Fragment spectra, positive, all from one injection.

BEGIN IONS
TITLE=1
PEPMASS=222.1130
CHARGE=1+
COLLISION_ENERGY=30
222.113 100 precursor
206.252 20
178.122 43 C11H16NO+ (CO2 lost)
163.039 68 C9H7O3+ (C3H9N lost)
135.046 21
119.049 97 C8H7O+ (C4H9NO2 lost)
102.976 18
58.065 79 C3H8N+ (C9H8O3 lost)
END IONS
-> The ion is C12H16NO3+. RT = 159 s.
Chance of each structure for C12H16NO3 [M]+: C[N+](C)(C)CC(=O)c1ccc(C(=O)O)cc1 (in silico) (9%); C[N+](C)(C)C(C(=O)O)C(=O)c1ccccc1 (in silico) (7%); not listed (84%)

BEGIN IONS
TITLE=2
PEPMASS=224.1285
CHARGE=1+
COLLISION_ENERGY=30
224.129 100 precursor
200.973 11
177.957 14
174.993 3
166.058 7
165.055 90 C9H9O3+ (C3H9N lost)
156.984 8
155.975 17
121.065 41 C8H9O+ (C4H9NO2 lost)
119.049 3
93.070 43 C7H9+ (C5H9NO3 lost)
79.054 15 C6H7+ (C6H11NO3 lost)
60.081 17 C3H10N+ (C9H8O3 lost)
58.065 27 C3H8N+ (C9H10O3 lost)
END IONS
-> The ion is C12H18NO3+. RT = 169 s

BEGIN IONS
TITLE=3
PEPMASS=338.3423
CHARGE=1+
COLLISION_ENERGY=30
97.101 55 C7H13+
91.996 55
83.085 100 C6H11+
69.070 74 C5H9+
67.055 77 C5H7+
50.988 55
END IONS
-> The ion is C22H44NO+. RT = 144 s

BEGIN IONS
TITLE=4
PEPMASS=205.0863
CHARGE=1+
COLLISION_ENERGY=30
180.850 16
176.150 20
149.023 100 C8H5O3+ (C4H8 lost)
117.141 16
114.972 19
62.056 15
END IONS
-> The ion is C12H13O3+. RT = 181 s

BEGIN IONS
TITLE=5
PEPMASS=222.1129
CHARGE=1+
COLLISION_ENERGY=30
222.113 100 precursor
178.123 91 C11H16NO+ (CO2 lost)
163.040 78 C9H7O3+ (C3H9N lost)
119.049 67 C8H7O+ (C4H9NO2 lost)
95.857 26
58.065 98 C3H8N+ (C9H8O3 lost)
END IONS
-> The ion is C12H16NO3+. RT = 150 s

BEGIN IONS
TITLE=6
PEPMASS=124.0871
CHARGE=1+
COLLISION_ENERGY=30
124.087 100 precursor
100.024 15
96.044 7
82.014 10
42.034 32 C2H4N+ (C4H6N2 lost)
END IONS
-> The ion is C6H10N3+. RT = 178 s.
Chance of each structure for C6H9N3 [M+H]+: Ampyzine, CN(C)c1cnccn1 (11%); not listed (89%)

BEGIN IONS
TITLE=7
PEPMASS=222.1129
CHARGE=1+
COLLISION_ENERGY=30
222.114 100 precursor
178.122 45 C11H16NO+ (CO2 lost)
163.040 82 C9H7O3+ (C3H9N lost)
135.044 22 C8H7O2+ (C4H9NO lost)
119.049 62 C8H7O+ (C4H9NO2 lost)
58.065 93 C3H8N+ (C9H8O3 lost)
END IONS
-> The ion is C12H16NO3+. RT = 132 s

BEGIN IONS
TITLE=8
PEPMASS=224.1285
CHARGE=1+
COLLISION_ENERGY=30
224.129 100 precursor
200.973 11
177.957 16
174.993 4
166.058 7
165.055 91 C9H9O3+ (C3H9N lost)
156.983 10
155.975 17
121.065 41 C8H9O+ (C4H9NO2 lost)
119.049 4 C8H7O+ (C4H11NO2 lost)
93.070 44 C7H9+ (C5H9NO3 lost)
79.054 15 C6H7+ (C6H11NO3 lost)
60.081 15 C3H10N+ (C9H8O3 lost)
58.065 25 C3H8N+ (C9H10O3 lost)
END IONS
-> The ion is C12H18NO3+. RT = 156 s

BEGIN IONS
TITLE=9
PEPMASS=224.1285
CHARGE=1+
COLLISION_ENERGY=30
224.129 100 precursor
200.973 11
177.957 15
174.993 4
166.059 7
165.055 95 C9H9O3+ (C3H9N lost)
156.984 10
155.975 17
121.065 42 C8H9O+ (C4H9NO2 lost)
119.049 4 C8H7O+ (C4H11NO2 lost)
93.070 47 C7H9+ (C5H9NO3 lost)
79.054 14 C6H7+ (C6H11NO3 lost)
60.081 15 C3H10N+ (C9H8O3 lost)
58.065 26 C3H8N+ (C9H10O3 lost)
END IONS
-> The ion is C12H18NO3+. RT = 152 s

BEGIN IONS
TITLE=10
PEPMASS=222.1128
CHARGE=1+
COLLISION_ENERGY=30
222.113 100 precursor
185.147 21
178.123 95 C11H16NO+ (CO2 lost)
163.040 77 C9H7O3+ (C3H9N lost)
129.078 23
119.050 91 C8H7O+ (C4H9NO2 lost)
58.065 67 C3H8N+ (C9H8O3 lost)
END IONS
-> The ion is C12H16NO3+. RT = 141 s.
Chance of each structure for C12H16NO3 [M]+: C[N+](C)(C)CC(=O)c1ccc(C(=O)O)cc1 (in silico) (9%); C[N+](C)(C)C(C(=O)O)C(=O)c1ccccc1 (in silico) (7%); not listed (84%)

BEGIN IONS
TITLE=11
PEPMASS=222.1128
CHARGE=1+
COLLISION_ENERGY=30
222.112 100 precursor
194.915 18
191.081 23
178.123 45 C11H16NO+ (CO2 lost)
163.040 44 C9H7O3+ (C3H9N lost)
119.049 60 C8H7O+ (C4H9NO2 lost)
94.030 22
58.065 82 C3H8N+ (C9H8O3 lost)
END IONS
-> The ion is C12H16NO3+. RT = 172 s

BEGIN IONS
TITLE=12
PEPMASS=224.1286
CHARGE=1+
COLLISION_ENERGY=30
224.129 93 precursor
200.973 12
177.957 14
166.058 8
165.055 100 C9H9O3+ (C3H9N lost)
159.946 6
156.982 10
155.975 16
137.965 5
121.065 44 C8H9O+ (C4H9NO2 lost)
93.070 48 C7H9+ (C5H9NO3 lost)
79.054 17 C6H7+ (C6H11NO3 lost)
60.081 17 C3H10N+ (C9H8O3 lost)
58.065 26 C3H8N+ (C9H10O3 lost)
END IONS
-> The ion is C12H18NO3+. RT = 131 s

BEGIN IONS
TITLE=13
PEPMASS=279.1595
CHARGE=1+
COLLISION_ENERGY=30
247.903 7
226.030 7
149.023 100 C8H5O3+ (C8H18O lost)
102.092 8
89.091 7
64.962 7
57.070 7 C4H9+
END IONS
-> Ion C16H23O4+, likely [M+H]+ of C16H22O4; structure open. Class: Benzene and substituted derivatives. RT = 139 s.
Chance of each structure for C16H22O4 [M+H]+: Dibutyl phthalate, CCCCOC(=O)c1ccccc1C(=O)OCCCC (30%); Diisobutyl phthalate, CC(C)COC(=O)c1ccccc1C(=O)OCC(C)C (14%); not listed (56%)

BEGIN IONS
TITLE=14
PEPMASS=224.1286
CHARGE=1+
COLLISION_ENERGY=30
224.129 100 precursor
200.973 10
177.957 15
166.058 8
165.055 91 C9H9O3+ (C3H9N lost)
156.983 8
155.975 18
137.964 3
121.065 41 C8H9O+ (C4H9NO2 lost)
119.050 3
93.070 45 C7H9+ (C5H9NO3 lost)
79.054 15 C6H7+ (C6H11NO3 lost)
60.081 16 C3H10N+ (C9H8O3 lost)
58.065 22 C3H8N+ (C9H10O3 lost)
END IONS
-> The ion is C12H18NO3+. RT = 143 s

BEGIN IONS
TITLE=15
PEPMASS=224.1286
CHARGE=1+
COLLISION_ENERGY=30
224.129 100 precursor
200.973 9
177.957 15
174.993 4
166.058 6
165.055 90 C9H9O3+ (C3H9N lost)
156.984 9
155.975 17
122.068 3
121.065 40 C8H9O+ (C4H9NO2 lost)
93.070 44 C7H9+ (C5H9NO3 lost)
79.054 15 C6H7+ (C6H11NO3 lost)
60.081 16 C3H10N+ (C9H8O3 lost)
58.065 24 C3H8N+ (C9H10O3 lost)
END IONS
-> The ion is C12H18NO3+. RT = 165 s

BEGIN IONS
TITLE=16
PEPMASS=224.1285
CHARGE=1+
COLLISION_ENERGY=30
224.129 100 precursor
200.973 10
177.957 16
174.994 4
166.059 7
165.055 91 C9H9O3+ (C3H9N lost)
156.984 10
155.975 20
121.065 40 C8H9O+ (C4H9NO2 lost)
119.050 4 C8H7O+ (C4H11NO2 lost)
93.070 46 C7H9+ (C5H9NO3 lost)
79.054 14 C6H7+ (C6H11NO3 lost)
60.081 16 C3H10N+ (C9H8O3 lost)
58.065 25 C3H8N+ (C9H10O3 lost)
END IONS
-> The ion is C12H18NO3+. RT = 139 s

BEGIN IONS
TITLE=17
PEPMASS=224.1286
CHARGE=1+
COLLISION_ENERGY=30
224.129 100 precursor
200.973 10
177.957 16
174.994 4
166.058 8
165.055 95 C9H9O3+ (C3H9N lost)
156.984 9
155.975 19
137.965 3
121.065 41 C8H9O+ (C4H9NO2 lost)
93.070 49 C7H9+ (C5H9NO3 lost)
79.054 15 C6H7+ (C6H11NO3 lost)
60.081 15 C3H10N+ (C9H8O3 lost)
58.065 25 C3H8N+ (C9H10O3 lost)
END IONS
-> The ion is C12H18NO3+. RT = 135 s

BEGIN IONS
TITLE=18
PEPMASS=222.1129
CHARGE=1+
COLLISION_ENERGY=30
222.113 100 precursor
197.110 24
178.123 62 C11H16NO+ (CO2 lost)
163.040 62 C9H7O3+ (C3H9N lost)
119.050 85 C8H7O+ (C4H9NO2 lost)
91.054 21 C7H7+ (C5H9NO3 lost)
71.945 23
63.063 22
58.065 86 C3H8N+ (C9H8O3 lost)
END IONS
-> The ion is C12H16NO3+. RT = 168 s.
Chance of each structure for C12H16NO3 [M]+: C[N+](C)(C)CC(=O)c1ccc(C(=O)O)cc1 (in silico) (9%); C[N+](C)(C)C(C(=O)O)C(=O)c1ccccc1 (in silico) (7%); not listed (84%)

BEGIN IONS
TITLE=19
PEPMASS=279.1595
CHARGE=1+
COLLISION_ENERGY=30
180.029 5
149.023 100 C8H5O3+ (C8H18O lost)
148.830 6
109.102 8 C8H13+ (C8H10O4 lost)
81.070 7 C6H9+ (C10H14O4 lost)
74.896 6
END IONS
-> Ion C16H23O4+, likely [M+H]+ of C16H22O4; structure open. RT = 160 s.
Chance of each structure for C16H22O4 [M+H]+: Dibutyl phthalate, CCCCOC(=O)c1ccccc1C(=O)OCCCC (30%); Octyl hydrogen phthalate, CCCCCCCCOC(=O)c1ccccc1C(=O)O (4%); Diisobutyl phthalate, CC(C)COC(=O)c1ccccc1C(=O)OCC(C)C (3%); not listed (63%)

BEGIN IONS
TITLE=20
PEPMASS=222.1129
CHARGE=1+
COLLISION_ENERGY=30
222.113 100 precursor
178.123 28 C11H16NO+ (CO2 lost)
163.039 78 C9H7O3+ (C3H9N lost)
141.083 17
129.975 18
119.050 80 C8H7O+ (C4H9NO2 lost)
82.116 21
58.065 84 C3H8N+ (C9H8O3 lost)
END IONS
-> The ion is C12H16NO3+. RT = 128 s

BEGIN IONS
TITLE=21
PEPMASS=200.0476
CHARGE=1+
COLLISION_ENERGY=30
177.955 3
155.975 6
155.046 4
154.042 100 C8H9ClN+ (CH2O2 lost)
135.945 4
114.971 16
100.076 3
77.889 4
74.097 6
END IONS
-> Ion C9H11ClNO2+, likely [M+H]+ of C9H10ClNO2; structure open. Class: Carboxylic acids and derivatives. RT = 140 s.
Chance of each structure for C9H10ClNO2 [M+H]+: Fenclonine, NC(Cc1ccc(Cl)cc1)C(=O)O (25%); 3-chloro-phenylalanine, NC(Cc1cccc(Cl)c1)C(=O)O (13%); 2-Chloro-phenylalanine, NC(Cc1ccccc1Cl)C(=O)O (8%); not listed (54%)

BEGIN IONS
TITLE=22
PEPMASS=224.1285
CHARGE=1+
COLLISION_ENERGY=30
224.129 100 precursor
200.972 8
177.957 14
174.994 4
166.058 7
165.055 88 C9H9O3+ (C3H9N lost)
156.984 7
155.975 16
121.065 40 C8H9O+ (C4H9NO2 lost)
119.049 4 C8H7O+ (C4H11NO2 lost)
93.070 42 C7H9+ (C5H9NO3 lost)
79.054 14 C6H7+ (C6H11NO3 lost)
60.081 15 C3H10N+ (C9H8O3 lost)
58.065 24 C3H8N+ (C9H10O3 lost)
END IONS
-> The ion is C12H18NO3+. RT = 173 s

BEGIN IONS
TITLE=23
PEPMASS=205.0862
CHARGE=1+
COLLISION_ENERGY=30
176.972 14
156.039 23
149.023 100 C8H5O3+ (C4H8 lost)
118.846 13
108.113 13
END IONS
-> The ion is C12H13O3+. RT = 128 s.
Chance of each structure for C12H14O4 [M+H-H2O]+: Monobutyl phthalate, CCCCOC(=O)c1ccccc1C(=O)O (14%); not listed (86%)

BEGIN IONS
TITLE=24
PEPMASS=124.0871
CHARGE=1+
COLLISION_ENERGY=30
124.087 100 precursor
100.025 17
82.014 11
42.034 33 C2H4N+ (C4H6N2 lost)
END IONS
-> The ion is C6H10N3+. RT = 138 s

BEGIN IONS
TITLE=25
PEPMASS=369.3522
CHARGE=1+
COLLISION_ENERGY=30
147.118 92 C11H15+
135.118 100 C10H15+
81.071 83 C6H9+
71.086 80 C5H11+
END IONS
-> The ion is C27H45+. RT = 158 s

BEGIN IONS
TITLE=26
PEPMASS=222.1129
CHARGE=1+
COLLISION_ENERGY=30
222.113 100 precursor
178.123 45 C11H16NO+ (CO2 lost)
163.039 57 C9H7O3+ (C3H9N lost)
119.049 62 C8H7O+ (C4H9NO2 lost)
58.065 57 C3H8N+ (C9H8O3 lost)
END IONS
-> The ion is C12H16NO3+. RT = 137 s

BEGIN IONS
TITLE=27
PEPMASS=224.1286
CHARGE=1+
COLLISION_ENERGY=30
224.129 100 precursor
200.973 9
177.957 13
174.993 3
166.058 6
165.055 90 C9H9O3+ (C3H9N lost)
156.984 8
155.975 16
121.065 41 C8H9O+ (C4H9NO2 lost)
119.049 4
93.070 44 C7H9+ (C5H9NO3 lost)
79.054 13 C6H7+ (C6H11NO3 lost)
60.081 17 C3H10N+ (C9H8O3 lost)
58.065 25 C3H8N+ (C9H10O3 lost)
END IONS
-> The ion is C12H18NO3+. RT = 178 s

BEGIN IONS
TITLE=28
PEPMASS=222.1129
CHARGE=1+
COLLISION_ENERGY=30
222.114 100 precursor
178.124 47
163.040 55 C9H7O3+ (C3H9N lost)
119.049 85 C8H7O+ (C4H9NO2 lost)
58.065 76 C3H8N+ (C9H8O3 lost)
END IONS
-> The ion is C12H16NO3+. RT = 177 s

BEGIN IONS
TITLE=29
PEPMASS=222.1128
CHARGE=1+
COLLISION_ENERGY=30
222.113 100 precursor
178.809 21
178.123 34 C11H16NO+ (CO2 lost)
163.039 47 C9H7O3+ (C3H9N lost)
135.045 17 C8H7O2+ (C4H9NO lost)
119.050 55 C8H7O+ (C4H9NO2 lost)
58.065 54 C3H8N+ (C9H8O3 lost)
END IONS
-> The ion is C12H16NO3+. RT = 181 s.
Chance of each structure for C12H16NO3 [M]+: C[N+](C)(C)CC(=O)c1ccc(C(=O)O)cc1 (in silico) (9%); C[N+](C)(C)C(C(=O)O)C(=O)c1ccccc1 (in silico) (7%); not listed (84%)

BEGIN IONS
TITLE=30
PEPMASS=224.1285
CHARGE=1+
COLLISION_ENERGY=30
224.128 99 precursor
200.973 10
177.957 17
166.058 7
165.055 100 C9H9O3+ (C3H9N lost)
156.983 10
155.975 18
137.964 4
121.065 43 C8H9O+ (C4H9NO2 lost)
119.049 4
93.070 46 C7H9+ (C5H9NO3 lost)
79.054 16 C6H7+ (C6H11NO3 lost)
60.081 17 C3H10N+ (C9H8O3 lost)
58.065 24 C3H8N+ (C9H10O3 lost)
END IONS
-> The ion is C12H18NO3+. RT = 161 s

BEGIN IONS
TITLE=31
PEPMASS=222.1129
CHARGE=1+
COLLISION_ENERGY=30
222.114 64 precursor
178.122 41 C11H16NO+ (CO2 lost)
163.040 57 C9H7O3+ (C3H9N lost)
119.049 63 C8H7O+ (C4H9NO2 lost)
80.899 19
60.081 21 C3H10N+ (C9H6O3 lost)
58.065 100 C3H8N+ (C9H8O3 lost)
END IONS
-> The ion is C12H16NO3+. RT = 146 s.
Chance of each structure for C12H16NO3 [M]+: C[N+](C)(C)CC(=O)c1ccc(C(=O)O)cc1 (in silico) (9%); C[N+](C)(C)C(C(=O)O)C(=O)c1ccccc1 (in silico) (7%); not listed (84%)

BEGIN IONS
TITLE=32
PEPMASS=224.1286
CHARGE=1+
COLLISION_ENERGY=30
224.129 100 precursor
200.973 10
177.957 18
166.058 7
165.055 98 C9H9O3+ (C3H9N lost)
156.983 11
155.975 17
137.964 4
121.065 42 C8H9O+ (C4H9NO2 lost)
119.050 4
93.070 45 C7H9+ (C5H9NO3 lost)
79.054 14 C6H7+ (C6H11NO3 lost)
60.081 16 C3H10N+ (C9H8O3 lost)
58.065 26 C3H8N+ (C9H10O3 lost)
END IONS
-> The ion is C12H18NO3+. RT = 148 s

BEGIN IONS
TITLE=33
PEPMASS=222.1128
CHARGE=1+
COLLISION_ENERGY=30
222.113 100 precursor
178.123 54 C11H16NO+ (CO2 lost)
163.040 75 C9H7O3+ (C3H9N lost)
119.049 56 C8H7O+ (C4H9NO2 lost)
104.970 19
104.925 18
59.073 21
58.065 64 C3H8N+ (C9H8O3 lost)
END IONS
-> The ion is C12H16NO3+. RT = 155 s.
Chance of each structure for C12H16NO3 [M]+: C[N+](C)(C)CC(=O)c1ccc(C(=O)O)cc1 (in silico) (9%); C[N+](C)(C)C(C(=O)O)C(=O)c1ccccc1 (in silico) (7%); not listed (84%)

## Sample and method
MS platform: Thermo Orbitrap Exploris 120
Run details: method: positive ion mode; treatment: psychrophilic isolate inoculated, 6.5 C for 10 days; strain: isolate A40; group: psychrophile; material: sterilized milk culture; chromatography: Reversed phase; ACQUITY UPLC HSS T3 (150 x 2.1mm,1.8um)
Project: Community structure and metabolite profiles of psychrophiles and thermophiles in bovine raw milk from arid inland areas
